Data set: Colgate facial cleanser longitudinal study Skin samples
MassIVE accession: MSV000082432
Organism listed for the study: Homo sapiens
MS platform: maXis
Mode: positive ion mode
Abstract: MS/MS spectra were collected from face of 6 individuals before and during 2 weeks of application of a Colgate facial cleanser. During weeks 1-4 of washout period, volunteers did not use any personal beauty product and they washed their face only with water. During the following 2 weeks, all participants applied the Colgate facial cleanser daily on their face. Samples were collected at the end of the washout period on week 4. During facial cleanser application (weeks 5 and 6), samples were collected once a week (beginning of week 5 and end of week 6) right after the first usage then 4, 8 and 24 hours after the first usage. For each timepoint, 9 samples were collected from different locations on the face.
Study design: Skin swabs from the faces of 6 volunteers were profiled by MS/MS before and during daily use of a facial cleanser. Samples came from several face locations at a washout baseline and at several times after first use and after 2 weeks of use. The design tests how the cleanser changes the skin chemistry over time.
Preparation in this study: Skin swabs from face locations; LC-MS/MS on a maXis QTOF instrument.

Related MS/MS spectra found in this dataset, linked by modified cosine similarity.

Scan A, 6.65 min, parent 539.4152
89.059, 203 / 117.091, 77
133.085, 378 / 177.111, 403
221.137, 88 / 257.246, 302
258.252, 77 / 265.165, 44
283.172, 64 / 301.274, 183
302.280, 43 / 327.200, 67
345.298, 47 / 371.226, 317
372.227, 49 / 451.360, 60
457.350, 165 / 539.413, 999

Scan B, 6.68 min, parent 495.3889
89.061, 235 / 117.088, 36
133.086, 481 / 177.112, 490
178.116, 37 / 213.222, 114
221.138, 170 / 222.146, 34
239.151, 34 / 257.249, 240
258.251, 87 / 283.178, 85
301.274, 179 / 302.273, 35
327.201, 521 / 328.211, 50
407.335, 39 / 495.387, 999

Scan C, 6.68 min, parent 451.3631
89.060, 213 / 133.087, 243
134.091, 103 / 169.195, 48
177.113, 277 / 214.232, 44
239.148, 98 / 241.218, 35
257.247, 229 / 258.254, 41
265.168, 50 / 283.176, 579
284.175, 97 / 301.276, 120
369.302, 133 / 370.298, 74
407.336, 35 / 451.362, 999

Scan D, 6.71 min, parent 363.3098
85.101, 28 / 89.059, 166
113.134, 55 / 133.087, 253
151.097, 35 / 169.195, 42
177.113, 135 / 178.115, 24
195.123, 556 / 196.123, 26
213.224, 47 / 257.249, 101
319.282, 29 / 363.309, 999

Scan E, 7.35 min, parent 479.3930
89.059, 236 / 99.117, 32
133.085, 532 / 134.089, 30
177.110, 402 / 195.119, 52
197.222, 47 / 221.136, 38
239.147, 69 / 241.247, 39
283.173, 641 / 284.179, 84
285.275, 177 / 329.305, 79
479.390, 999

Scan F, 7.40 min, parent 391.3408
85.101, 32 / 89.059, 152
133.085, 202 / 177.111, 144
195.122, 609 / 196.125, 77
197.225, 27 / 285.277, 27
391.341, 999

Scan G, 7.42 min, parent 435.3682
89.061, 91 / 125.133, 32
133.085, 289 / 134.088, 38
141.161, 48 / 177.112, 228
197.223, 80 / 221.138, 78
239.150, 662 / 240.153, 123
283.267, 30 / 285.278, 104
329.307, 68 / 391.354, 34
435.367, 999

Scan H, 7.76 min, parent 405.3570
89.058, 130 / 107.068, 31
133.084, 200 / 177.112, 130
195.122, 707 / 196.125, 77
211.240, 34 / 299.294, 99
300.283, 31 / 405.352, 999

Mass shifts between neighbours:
F = D +C2H4 (28.031)
H = D +C3H6 (42.047)
B = D +C6H12O3 (132.079)
A = D +C8H16O4 (176.105)
C = D +C4H8O2 (88.053)
E = F +C4H8O2 (88.052)
G = F +C2H4O (44.027)

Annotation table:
D: Tentative: 3,6,9,12-Tetraoxatetracosan-1-ol (C20H42O5, [M+H]+), C(CCCCCCCCCCC)OCCOCCOCCOCCO, or a close isomer. Chain, branch and double-bond positions are not determined.
F: Peaks explained: 197.225 C14H29+, 195.122 C8H19O5+, 85.101 C6H13+. The ion is C22H47O5+. Class: Organooxygen compounds.
H: Propagated from D (+C3H6): C23H48O5 as [M+H]+. Reads as C3H6 more (longer chain).
B: The ion is C26H55O8+. Class: Organooxygen compounds.
A: Ion C28H59O9+, likely [M+H]+ of C28H58O9; structure open. Class: Organooxygen compounds.
C: Ion C24H51O7+, likely [M+H]+ of C24H50O7; structure open. Class: Organooxygen compounds.
E: Ion C26H55O7+, likely [M+H]+ of C26H54O7; structure open. Class: Organooxygen compounds.
G: Assigned ions: 329.307 C20H41O3+, 285.278 C18H37O2+, 239.150 C10H23O6+, 125.133 C9H17+. The ion is C24H51O6+. Class: Organooxygen compounds.
